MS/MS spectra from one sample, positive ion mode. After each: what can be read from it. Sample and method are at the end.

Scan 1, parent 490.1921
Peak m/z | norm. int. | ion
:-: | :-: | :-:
120.0809 | 500 | 
127.0393 | 75 | C6H7O3+
132.1021 | 167 | C6H14NO2+
145.0498 | 95 | C6H9O4+
155.0816 | 95 | 
162.0916 | 211 | C10H12NO+
166.0866 | 999 | C9H12NO2+
178.0866 | 91 | C10H12NO2+
188.0709 | 660 | C11H10NO2+
205.0975 | 227 | 
208.0971 | 483 | C11H14NO3+
215.1394 | 121 | 
244.0972 | 197 | C14H14NO3+
261.1449 | 263 | 
264.1233 | 224 | C14H18NO4+
292.1184 | 668 | C15H18NO5+
293.1217 | 77 | 
295.1292 | 79 | 
310.1290 | 729 | C15H20NO6+
352.1405 | 90 | C17H22NO7+
436.1603 | 99 | C21H26NO9+
454.1709 | 155 | C21H28NO10+
Interpretation: Ion C21H32NO12+, likely [M+H]+ of C21H31NO12; structure open. Retention time: 1.0 min.

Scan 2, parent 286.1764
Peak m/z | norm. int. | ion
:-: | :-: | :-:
118.0864 | 38 | 
127.0867 | 999 | C6H11N2O+
128.0708 | 44 | C6H10NO2+
128.0899 | 31 | 
132.1020 | 29 | 
141.1023 | 55 | C7H13N2O+
155.0817 | 766 | C7H11N2O2+
156.0851 | 34 | 
169.0973 | 51 | C8H13N2O2+
169.1337 | 178 | C9H17N2O+
173.0924 | 25 | 
183.1494 | 393 | C10H19N2O+
189.1236 | 95 | C8H17N2O3+
197.1286 | 86 | C10H17N2O2+
211.1080 | 298 | C10H15N2O3+
211.1444 | 108 | C11H19N2O2+
212.1112 | 24 | 
229.1550 | 263 | C11H21N2O3+
240.1711 | 36 | 
244.9510 | 40 | 
269.1498 | 69 | C13H21N2O4+
286.1763 | 182 | precursor
Interpretation: Ion C13H24N3O4+, likely [M+H]+ of C13H23N3O4; structure open. Likely class: Polypeptides. Retention time: 1.0 min.
Structure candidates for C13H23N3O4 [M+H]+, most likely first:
  Gly-Pro-Ile, CCC(C)C(NC(=O)C1CCCN1C(=O)CN)C(=O)O 0.20
  Gly-Pro-Leu, CC(C)CC(NC(=O)C1CCCN1C(=O)CN)C(=O)O 0.17
  not listed 0.63

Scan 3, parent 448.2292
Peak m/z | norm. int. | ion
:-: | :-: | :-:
127.0868 | 90 | C6H11N2O+
129.1024 | 66 | C6H13N2O+
155.0819 | 57 | C7H11N2O2+
169.0975 | 82 | C8H13N2O2+
197.0925 | 80 | C9H13N2O3+
205.0978 | 56 | C11H13N2O2+
229.1188 | 53 | C10H17N2O4+
229.1551 | 134 | C11H21N2O3+
232.1185 | 102 | C10H18NO5+
286.1765 | 100 | C13H24N3O4+
309.1814 | 77 | C16H25N2O4+
328.1874 | 106 | C15H26N3O5+
337.1755 | 49 | C17H25N2O5+
351.1303 | 77 | 
364.1873 | 569 | C18H26N3O5+
365.1902 | 64 | 
369.1400 | 58 | 
376.1877 | 83 | C19H26N3O5+
394.1980 | 221 | C19H28N3O6+
412.2084 | 999 | C19H30N3O7+
413.2112 | 126 | 
430.2183 | 56 | C19H32N3O8+
Interpretation: Ion C19H34N3O9+, likely [M+H]+ of C19H33N3O9; structure open. Likely class: Carboxylic acids and derivatives. Retention time: 1.2 min.

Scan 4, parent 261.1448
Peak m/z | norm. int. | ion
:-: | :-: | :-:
130.0500 | 153 | C5H8NO3+
132.1020 | 999 | C6H14NO2+
133.1052 | 27 | 
142.0500 | 17 | 
148.0605 | 11 | 
169.0861 | 11 | 
197.1286 | 85 | C10H17N2O2+
198.1126 | 240 | C10H16NO3+
199.1160 | 10 | 
203.0816 | 28 | 
243.1342 | 41 | C11H19N2O4+
244.1182 | 279 | C11H18NO5+
245.0923 | 77 | 
245.1211 | 13 | 
261.1447 | 226 | precursor
Interpretation: The ion is C11H21N2O5+. Likely class: Carboxylic acids and derivatives. Retention time: 1.2 min.

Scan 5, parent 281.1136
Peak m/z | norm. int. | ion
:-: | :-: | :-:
103.0543 | 17 | C8H7+
120.0809 | 999 | 
121.0841 | 41 | 
130.0652 | 26 | C9H8N+
131.0492 | 21 | C9H7O+
136.0759 | 22 | 
149.0600 | 23 | C9H9O2+
162.0916 | 16 | 
165.0549 | 12 | 
166.0865 | 717 | C9H12NO2+
167.0898 | 35 | 
176.0708 | 11 | 
182.0814 | 39 | 
189.1024 | 64 | 
193.9302 | 16 | 
211.9409 | 13 | 
217.0974 | 20 | C12H13N2O2+
218.0815 | 58 | 
235.1080 | 852 | C12H15N2O3+
236.1115 | 66 | 
263.1028 | 15 | 
281.1135 | 183 | precursor
Interpretation: Level 3: C13H16N2O5 | [M+H]+ | Asp-Phe or isomer | NC(CC(=O)O)C(O)=NC(Cc1ccccc1)C(=O)O. Class: Organic acids and derivatives / Carboxylic acids and derivatives. Retention time: 1.2 min.

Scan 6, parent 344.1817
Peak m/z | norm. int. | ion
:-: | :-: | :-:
118.0864 | 134 | C5H12NO2+
127.0868 | 197 | C6H11N2O+
132.1020 | 71 | C6H14NO2+
141.1024 | 79 | C7H13N2O+
155.0817 | 284 | C7H11N2O2+
169.1338 | 999 | C9H17N2O+
183.1494 | 123 | C10H19N2O+
185.0923 | 621 | C8H13N2O3+
197.1287 | 487 | C10H17N2O2+
199.1079 | 589 | C9H15N2O3+
211.1080 | 387 | C10H15N2O3+
212.1030 | 92 | C9H14N3O3+
213.0873 | 251 | C9H13N2O4+
227.1030 | 641 | C10H15N2O4+
229.1187 | 351 | C10H17N2O4+
229.1550 | 452 | C11H21N2O3+
231.0979 | 130 | C9H15N2O5+
247.1291 | 308 | C10H19N2O5+
267.1340 | 101 | C13H19N2O4+
309.1449 | 162 | C15H21N2O5+
326.1719 | 108 | C15H24N3O5+
344.1818 | 462 | precursor
Interpretation: The ion is C15H26N3O6+. Retention time: 1.2 min.

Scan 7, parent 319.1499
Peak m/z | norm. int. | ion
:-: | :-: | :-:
114.0551 | 94 | C5H8NO2+
132.1020 | 781 | C6H14NO2+
142.0501 | 511 | C6H8NO3+
144.0810 | 95 | C10H10N+
158.0967 | 999 | C11H12N+
159.0921 | 83 | C10H11N2+
159.1001 | 233 | 
161.0558 | 49 | C5H9N2O4+
168.0809 | 74 | C12H10N+
170.0450 | 82 | C7H8NO4+
170.0603 | 55 | C11H8NO+
170.0966 | 62 | C12H12N+
173.1288 | 128 | C8H17N2O2+
184.0758 | 75 | C12H10NO+
185.1075 | 177 | C12H13N2+
196.0758 | 79 | 
198.1127 | 348 | C10H16NO3+
201.1023 | 49 | C12H13N2O+
244.1183 | 381 | C11H18NO5+
301.1186 | 128 | 
302.1223 | 54 | 
319.1499 | 74 | precursor
Interpretation: Ion C13H23N2O7+, likely [M+H]+ of C13H22N2O7; structure open. Likely class: Carboxylic acids and derivatives. Retention time: 1.3 min.

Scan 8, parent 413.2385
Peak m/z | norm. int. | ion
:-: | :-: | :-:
112.0758 | 50 | C6H10NO+
116.0710 | 41 | C5H10NO2+
126.0551 | 129 | C6H8NO2+
140.0708 | 85 | C7H10NO2+
158.0928 | 43 | C6H12N3O2+
167.1181 | 48 | C9H15N2O+
171.1130 | 80 | C8H15N2O2+
175.1192 | 211 | C6H15N4O2+
195.1129 | 88 | C10H15N2O2+
199.1080 | 277 | C9H15N2O3+
201.1237 | 83 | C9H17N2O3+
211.1444 | 129 | C11H19N2O2+
219.1344 | 232 | C9H19N2O4+
239.1395 | 45 | C12H19N2O3+
296.1608 | 80 | C14H22N3O4+
298.1763 | 59 | C14H24N3O4+
314.1716 | 171 | C14H24N3O5+
315.0954 | 76 | 
316.1872 | 584 | C14H26N3O5+
317.1913 | 57 | 
395.2280 | 72 | C19H31N4O5+
413.2418 | 999 | precursor
Interpretation: Ion C19H33N4O6+, likely [M+H]+ of C19H32N4O6; structure open. Likely class: Polypeptides. Retention time: 1.4 min.
Structure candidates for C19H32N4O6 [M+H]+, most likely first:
  CC(C)C(NC(=O)C(NC(=O)C1CCCN1C(=O)C1CCCN1)C(C)O)C(=O)O (in silico) 0.20
  not listed 0.80

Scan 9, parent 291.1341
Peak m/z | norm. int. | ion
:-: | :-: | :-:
110.0713 | 11 | 
114.0551 | 38 | C5H8NO2+
116.0707 | 131 | C5H10NO2+
117.0741 | 7 | 
120.0809 | 14 | 
128.0706 | 7 | C6H10NO2+
130.0500 | 8 | C5H8NO3+
132.1020 | 10 | C6H14NO2+
159.0400 | 7 | C5H7N2O4+
166.0867 | 7 | 
169.0864 | 7 | C9H13O3+
225.1236 | 7 | C11H17N2O3+
227.9388 | 41 | 
245.0936 | 13 | 
245.1288 | 170 | C14H17N2O2+
245.9490 | 13 | 
246.1323 | 17 | 
251.1008 | 7 | 
272.1034 | 8 | 
273.1235 | 47 | C15H17N2O3+
274.1280 | 7 | 
291.1343 | 999 | precursor
Interpretation: Ion C15H19N2O4+, likely [M+H]+ of C15H18N2O4; structure open. Retention time: 1.4 min.

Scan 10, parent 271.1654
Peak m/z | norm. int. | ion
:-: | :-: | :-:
112.0758 | 999 | C6H10NO+
112.1122 | 24 | 
113.0791 | 36 | 
116.0708 | 12 | 
123.0554 | 11 | 
128.1071 | 15 | 
131.0493 | 13 | 
174.1127 | 154 | C8H16NO3+
208.0609 | 13 | 
211.1079 | 18 | 
225.1600 | 138 | C12H21N2O2+
228.1710 | 11 | 
253.1550 | 40 | C13H21N2O3+
271.1651 | 660 | precursor
Interpretation: Ion C13H23N2O4+, likely [M+H]+ of C13H22N2O4; structure open. Likely class: Carboxylic acids and derivatives. Retention time: 1.5 min.

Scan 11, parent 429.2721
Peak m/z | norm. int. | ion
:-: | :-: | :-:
110.0715 | 68 | C5H8N3+
116.0708 | 68 | C5H10NO2+
126.0550 | 59 | C6H8NO2+
129.1023 | 122 | C6H13N2O+
155.0818 | 105 | C7H11N2O2+
169.1338 | 552 | C9H17N2O+
183.1494 | 502 | C10H19N2O+
197.1287 | 999 | C10H17N2O2+
198.1322 | 68 | 
211.1444 | 757 | C11H19N2O2+
212.1482 | 64 | 
215.1392 | 92 | C10H19N2O3+
233.1500 | 152 | C10H21N2O4+
254.1500 | 148 | C12H20N3O3+
310.2130 | 233 | C16H28N3O3+
312.1925 | 131 | C15H26N3O4+
313.1393 | 79 | C14H21N2O6+
325.2234 | 76 | C16H29N4O3+
329.1823 | 259 | C14H25N4O5+
330.2028 | 776 | C15H28N3O5+
331.2073 | 72 | 
429.2729 | 293 | precursor
Interpretation: The ion is C20H37N4O6+. Likely class: Polypeptides. Retention time: 1.5 min.

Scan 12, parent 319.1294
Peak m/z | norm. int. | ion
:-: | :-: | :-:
110.0714 | 20 | 
115.0867 | 20 | C5H11N2O+
120.0809 | 29 | 
129.1023 | 23 | C6H13N2O+
132.1020 | 30 | C6H14NO2+
158.0967 | 63 | C11H12N+
173.0924 | 73 | C7H13N2O3+
173.1289 | 29 | 
209.0715 | 19 | C13H9N2O+
211.0869 | 302 | C13H11N2O+
212.0906 | 24 | 
216.1233 | 21 | 
217.1335 | 21 | C13H17N2O+
241.0975 | 57 | C14H13N2O2+
247.0869 | 34 | C16H11N2O+
255.1340 | 19 | 
265.0976 | 62 | C16H13N2O2+
274.1550 | 23 | 
283.1080 | 35 | C16H15N2O3+
301.1187 | 354 | C16H17N2O4+
302.1227 | 48 | 
319.1294 | 999 | precursor
Interpretation: Ion formula probably C16H19N2O5+. Retention time: 1.5 min.

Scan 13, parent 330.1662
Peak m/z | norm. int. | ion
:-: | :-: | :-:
103.0544 | 101 | C8H7+
106.0501 | 999 | C3H8NO3+
107.0493 | 47 | C7H7O+
110.0714 | 48 | C5H8N3+
129.0661 | 73 | C5H9N2O2+
131.0494 | 186 | C9H7O+
141.0661 | 63 | C6H9N2O2+
171.1131 | 73 | C8H15N2O2+
182.0451 | 188 | C8H8NO4+
183.1495 | 196 | C10H19N2O+
197.1287 | 923 | C10H17N2O2+
199.1079 | 54 | C9H15N2O3+
201.1236 | 46 | C9H17N2O3+
211.1083 | 55 | C10H15N2O3+
211.1444 | 80 | C11H19N2O2+
217.1186 | 143 | C9H17N2O4+
217.1299 | 85 | 
225.1237 | 175 | C11H17N2O3+
229.1551 | 173 | C11H21N2O3+
261.0551 | 60 | 
271.1655 | 61 | C13H23N2O4+
312.1559 | 226 | C14H22N3O5+
Interpretation: Ion C14H24N3O6+, likely [M+H]+ of C14H23N3O6; structure open. Retention time: 1.5 min.

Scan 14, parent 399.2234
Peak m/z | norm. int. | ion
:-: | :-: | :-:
110.0714 | 99 | C5H8N3+
112.0759 | 159 | C6H10NO+
116.0707 | 269 | C5H10NO2+
126.0915 | 66 | C7H12NO+
129.1023 | 86 | C6H13N2O+
140.0708 | 375 | C7H10NO2+
147.1129 | 180 | C6H15N2O2+
171.0766 | 211 | C7H11N2O3+
173.0923 | 330 | C7H13N2O3+
189.1237 | 70 | C8H17N2O3+
199.1443 | 117 | C10H19N2O2+
225.1602 | 94 | C12H21N2O2+
227.1393 | 223 | C11H19N2O3+
235.1194 | 57 | C11H15N4O2+
240.0979 | 62 | C10H14N3O4+
263.1396 | 62 | C14H19N2O3+
284.1609 | 103 | C13H22N3O4+
286.1398 | 999 | C12H20N3O5+
287.1431 | 56 | 
310.1292 | 64 | C15H20NO6+
364.1773 | 77 | 
399.2255 | 328 | precursor
Interpretation: Ion C18H31N4O6+, likely [M+H]+ of C18H30N4O6; structure open. Retention time: 1.5 min.

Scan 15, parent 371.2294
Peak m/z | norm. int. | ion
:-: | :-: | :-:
101.0712 | 43 | C4H9N2O+
102.0551 | 42 | C4H8NO2+
116.0707 | 31 | 
127.0868 | 540 | C6H11N2O+
129.1024 | 118 | C6H13N2O+
130.0501 | 280 | C5H8NO3+
147.0766 | 424 | C5H11N2O3+
155.0817 | 999 | C7H11N2O2+
156.0851 | 56 | 
169.1337 | 54 | C9H17N2O+
195.1495 | 32 | 
197.1287 | 217 | C10H17N2O2+
217.1552 | 55 | C10H21N2O3+
225.1236 | 47 | C11H17N2O3+
226.1553 | 254 | C11H20N3O2+
240.1344 | 91 | C11H18N3O3+
254.1502 | 353 | C12H20N3O3+
258.1451 | 41 | C11H20N3O4+
261.1236 | 61 | C14H17N2O3+
284.1609 | 31 | 
325.2236 | 32 | 
371.2302 | 79 | precursor
Interpretation: The ion is C17H31N4O5+. Likely class: Polypeptides. Retention time: 1.6 min.

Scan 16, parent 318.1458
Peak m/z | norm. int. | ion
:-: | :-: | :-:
106.0500 | 31 | 
116.0708 | 25 | 
132.1021 | 31 | 
143.0453 | 48 | C5H7N2O3+
144.0810 | 48 | C10H10N+
156.0817 | 31 | 
158.0967 | 999 | C11H12N+
159.0921 | 37 | 
159.1000 | 63 | 
161.0560 | 50 | C5H9N2O4+
168.0810 | 87 | C12H10N+
170.0603 | 37 | 
170.0966 | 78 | C12H12N+
184.0760 | 80 | C12H10NO+
185.1076 | 203 | C12H13N2+
187.1233 | 35 | 
188.0684 | 26 | 
196.0759 | 81 | C13H10NO+
211.0868 | 36 | 
275.1031 | 44 | C14H15N2O4+
301.1186 | 236 | C16H17N2O4+
318.1456 | 75 | precursor
Interpretation: Ion C16H20N3O4+, likely [M+H]+ of C16H19N3O4; structure open. Likely class: Harmala alkaloids. Retention time: 1.6 min.
Structure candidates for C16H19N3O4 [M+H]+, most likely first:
  CC1NC(C(=O)NC(CO)C(=O)O)Cc2c1[nH]c1ccccc21 (in silico) 0.14
  not listed 0.86

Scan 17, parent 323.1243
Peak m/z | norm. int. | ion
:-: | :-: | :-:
102.0551 | 45 | C4H8NO2+
110.0713 | 22 | 
112.0506 | 28 | 
116.0708 | 21 | C5H10NO2+
120.0809 | 362 | 
129.1024 | 45 | C6H13N2O+
130.0500 | 147 | C5H8NO3+
130.0653 | 27 | C9H8N+
148.0606 | 215 | C5H10NO4+
162.0916 | 65 | C10H12NO+
166.0865 | 287 | C9H12NO2+
174.0553 | 36 | C10H8NO2+
176.0708 | 21 | C10H10NO2+
182.0812 | 25 | C9H12NO3+
192.0656 | 44 | C10H10NO3+
199.1232 | 27 | C13H15N2+
259.1078 | 45 | C14H15N2O3+
261.1238 | 95 | C14H17N2O3+
277.1187 | 159 | C14H17N2O4+
283.1406 | 20 | 
305.1136 | 105 | C15H17N2O5+
323.1242 | 999 | precursor
Interpretation: Ion formula probably C15H19N2O6+. Likely class: Carboxylic acids and derivatives. Retention time: 1.6 min.

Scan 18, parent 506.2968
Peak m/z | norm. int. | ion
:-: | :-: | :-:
110.0714 | 36 | 
116.0707 | 75 | C5H10NO2+
126.0551 | 78 | C6H8NO2+
129.1023 | 51 | C6H13N2O+
130.0502 | 31 | 
147.0764 | 25 | 
167.1182 | 27 | 
169.1338 | 208 | C9H17N2O+
195.1130 | 124 | C10H15N2O2+
197.1287 | 239 | C10H17N2O2+
211.1448 | 28 | 
213.1236 | 476 | C10H17N2O3+
245.1142 | 37 | 
294.1815 | 109 | C15H24N3O3+
310.1765 | 999 | C15H24N3O4+
311.1802 | 76 | 
407.2295 | 577 | C20H31N4O5+
408.2329 | 66 | 
421.2083 | 25 | 
422.1917 | 26 | 
462.2479 | 35 | 
506.2984 | 62 | precursor
Interpretation: Ion C25H40N5O6+, likely [M+H]+ of C25H39N5O6; structure open. Likely class: Polypeptides. Retention time: 1.6 min.
Structure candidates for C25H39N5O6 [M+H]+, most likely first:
  CC(C)C(N)C(=O)N1CCCC1C(=O)N1CCCC1C(=O)N1CCCC1C(=O)N1CCCC1C(=O)O (in silico) 0.20
  not listed 0.80

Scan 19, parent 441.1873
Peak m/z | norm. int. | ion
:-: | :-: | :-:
110.0714 | 19 | 
112.0758 | 893 | C6H10NO+
113.0791 | 30 | 
169.1337 | 30 | 
196.0970 | 47 | C10H14NO3+
197.1287 | 19 | 
214.1077 | 46 | C10H16NO4+
224.0921 | 48 | C11H14NO4+
232.1183 | 56 | C10H18NO5+
245.1136 | 153 | C10H17N2O5+
260.0921 | 28 | 
275.1393 | 64 | C15H19N2O3+
279.1344 | 380 | C14H19N2O4+
280.1378 | 38 | 
303.1344 | 50 | C16H19N2O4+
321.1450 | 999 | C16H21N2O5+
322.1484 | 104 | 
357.1451 | 31 | 
387.1557 | 34 | 
405.1662 | 722 | C20H25N2O7+
406.1696 | 106 | 
423.1768 | 28 | 
Interpretation: Ion C20H29N2O9+, likely [M+H]+ of C20H28N2O9; structure open. Likely class: Carboxylic acids and derivatives. Retention time: 1.6 min.

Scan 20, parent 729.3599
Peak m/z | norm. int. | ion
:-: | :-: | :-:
124.0871 | 419 | C6H10N3+
209.1035 | 63 | C9H13N4O2+
227.1142 | 999 | C9H15N4O3+
233.1286 | 98 | C13H17N2O2+
242.1290 | 136 | C14H16N3O+
261.1235 | 88 | C14H17N2O3+
270.1241 | 78 | C15H16N3O2+
281.1243 | 159 | 
321.1198 | 89 | 
338.1461 | 141 | 
340.1866 | 55 | C16H26N3O5+
356.1568 | 363 | 
356.1974 | 59 | C20H26N3O3+
469.2410 | 53 | C20H33N6O7+
491.2619 | 101 | 
503.2505 | 84 | 
566.2952 | 187 | 
567.2951 | 57 | 
626.3298 | 148 | C31H44N7O7+
654.3253 | 189 | C32H44N7O8+
711.3452 | 126 | C34H47N8O9+
729.3568 | 870 | precursor
Interpretation: Ion C34H49N8O10+, likely [M+H]+ of C34H48N8O10; structure open. Likely class: Polypeptides. Retention time: 1.6 min.

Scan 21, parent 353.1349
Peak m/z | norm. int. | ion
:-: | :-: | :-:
110.0716 | 25 | 
114.0552 | 180 | C5H8NO2+
120.0810 | 868 | 
121.0843 | 48 | 
129.1024 | 25 | 
131.0493 | 30 | 
136.0760 | 24 | 
141.0659 | 29 | 
142.0501 | 999 | C6H8NO3+
143.0533 | 38 | 
144.1021 | 150 | C7H14NO2+
149.0599 | 31 | 
159.0767 | 64 | C6H11N2O3+
166.0865 | 778 | C9H12NO2+
167.0898 | 50 | 
170.0450 | 418 | C7H8NO4+
186.0916 | 82 | C12H12NO+
211.1445 | 47 | 
232.0972 | 160 | C13H14NO3+
278.1027 | 225 | C14H16NO5+
289.1185 | 48 | C15H17N2O4+
353.1345 | 25 | precursor
Interpretation: Ion C16H21N2O7+, likely [M+H]+ of C16H20N2O7; structure open. Likely class: Carboxylic acids and derivatives. Retention time: 1.7 min.
Structure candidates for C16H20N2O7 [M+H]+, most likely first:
  O=C(O)CNC(CCC(=O)NC(Cc1ccccc1)C(=O)O)C(=O)O (in silico) 0.13
  O=C(O)CNC(=O)CCC(NC(Cc1ccccc1)C(=O)O)C(=O)O (in silico) 0.05
  not listed 0.82

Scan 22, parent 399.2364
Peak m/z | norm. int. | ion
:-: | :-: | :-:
110.0714 | 14 | 
112.0871 | 11 | 
116.0707 | 29 | C5H10NO2+
132.1021 | 20 | 
142.0865 | 10 | 
173.0923 | 16 | 
208.1082 | 12 | 
209.0923 | 37 | C10H13N2O3+
226.1188 | 11 | 
229.1550 | 13 | 
240.1459 | 26 | C10H18N5O2+
251.1142 | 59 | C11H15N4O3+
268.1408 | 110 | C11H18N5O3+
269.1115 | 20 | 
286.1517 | 603 | C11H20N5O4+
287.1555 | 41 | 
315.1340 | 12 | 
339.2030 | 12 | 
364.1773 | 11 | 
365.1825 | 17 | 
382.2093 | 18 | 
399.2357 | 999 | precursor
Interpretation: Ion C17H31N6O5+, likely [M+H]+ of C17H30N6O5; structure open. Retention time: 1.7 min.

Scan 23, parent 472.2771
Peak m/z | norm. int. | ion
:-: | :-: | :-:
110.0715 | 116 | C5H8N3+
116.0707 | 126 | C5H10NO2+
129.1025 | 193 | C6H13N2O+
157.0974 | 129 | C7H13N2O2+
167.0818 | 521 | C8H11N2O2+
175.1080 | 217 | C7H15N2O3+
185.0923 | 839 | C8H13N2O3+
185.1650 | 196 | C10H21N2O+
197.1288 | 88 | C10H17N2O2+
201.1236 | 130 | C9H17N2O3+
213.1601 | 343 | C11H21N2O2+
227.1031 | 116 | C10H15N2O4+
229.1551 | 115 | C11H21N2O3+
280.1660 | 979 | C14H22N3O3+
281.1699 | 84 | 
288.1910 | 109 | C13H26N3O4+
298.1766 | 999 | C14H24N3O4+
299.1802 | 104 | 
369.2504 | 342 | C18H33N4O4+
397.2455 | 285 | C19H33N4O5+
428.2615 | 88 | 
472.2773 | 290 | precursor
Interpretation: Ion C21H38N5O7+, likely [M+H]+ of C21H37N5O7; structure open. Retention time: 1.7 min.

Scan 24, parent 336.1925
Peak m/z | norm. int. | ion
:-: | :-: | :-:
110.0714 | 21 | 
116.0707 | 19 | 
120.0810 | 50 | 
126.0915 | 999 | C7H12NO+
127.0947 | 41 | 
128.1072 | 14 | 
129.1024 | 112 | C6H13N2O+
136.0759 | 32 | 
143.0816 | 19 | 
143.1181 | 103 | C7H15N2O+
162.0916 | 15 | 
166.0867 | 22 | 
171.0768 | 25 | 
171.1130 | 38 | 
189.1237 | 74 | C8H17N2O3+
192.1021 | 22 | 
247.1060 | 16 | 
255.1404 | 17 | 
290.1867 | 249 | C16H24N3O2+
291.1906 | 26 | 
318.1814 | 32 | 
336.1921 | 221 | precursor
Interpretation: Ion C17H26N3O4+, likely [M+H]+ of C17H25N3O4; structure open. Likely class: Carboxylic acids and derivatives. Retention time: 1.8 min.
Structure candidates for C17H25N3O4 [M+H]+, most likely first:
  CC(=O)NCCCCC(N)C(=O)NC(Cc1ccccc1)C(=O)O (in silico) 0.17
  not listed 0.83

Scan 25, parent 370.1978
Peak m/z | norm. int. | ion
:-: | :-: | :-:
102.0551 | 67 | C4H8NO2+
110.0714 | 68 | C5H8N3+
116.0708 | 65 | C5H10NO2+
120.0810 | 63 | 
127.0869 | 50 | C6H11N2O+
129.1024 | 76 | C6H13N2O+
136.0759 | 67 | C8H10NO+
144.1021 | 141 | C7H14NO2+
155.0817 | 84 | C7H11N2O2+
156.0771 | 58 | C6H10N3O2+
183.1131 | 788 | C9H15N2O2+
184.1163 | 51 | 
209.1288 | 164 | C11H17N2O2+
211.1081 | 373 | C10H15N2O3+
227.1395 | 49 | C11H19N2O3+
239.1030 | 999 | C11H15N2O4+
240.1070 | 64 | 
255.1344 | 194 | C12H19N2O4+
273.1449 | 596 | C12H21N2O5+
274.1484 | 50 | 
352.1869 | 120 | C17H26N3O5+
370.1976 | 608 | precursor
Interpretation: Ion C17H28N3O6+, likely [M+H]+ of C17H27N3O6; structure open. Retention time: 1.8 min.

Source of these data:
Organism: Rhodococcus sp. OK302
Acquired on: Q Exactive
Method: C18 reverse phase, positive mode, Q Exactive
Extract: methanol-water (1:1)
Strain: Rhodococcus sp. OK302
Material: culture supernatant
Medium: R2A
Dataset: Populus trees 153 microbial isolates
Tags: Populus tree, Plant-microbiome
